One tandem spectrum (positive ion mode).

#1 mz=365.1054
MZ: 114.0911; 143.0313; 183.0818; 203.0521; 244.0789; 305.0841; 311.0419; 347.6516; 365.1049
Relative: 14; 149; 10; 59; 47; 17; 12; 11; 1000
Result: C12H22NaO11+; most likely C12H22O11 as [M+Na]+. No structure assigned. Estimated probability 0.92. Observed at 0.4 min.
Chance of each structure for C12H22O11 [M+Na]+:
  Kojibiose, O=CC(OC1OC(CO)C(O)C(O)C1O)C(O)C(O)C(O)CO, p=0.34
  O=CC(OC1OC(C(O)CO)C(O)C1O)C(O)C(O)C(O)CO, p=0.10
  beta-Galf-(1->4)-Galp, OCC(O)C1OC(OC2C(CO)OC(O)C(O)C2O)C(O)C1O, p=0.08
  none of these, p=0.48

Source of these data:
Species: Rattus
Mass spectrometer: Q Exactive
Preparation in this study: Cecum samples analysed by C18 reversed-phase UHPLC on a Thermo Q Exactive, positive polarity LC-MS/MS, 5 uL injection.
Material: cecum
Method: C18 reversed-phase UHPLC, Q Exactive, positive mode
Project: SEED - Rat Cecum
MassIVE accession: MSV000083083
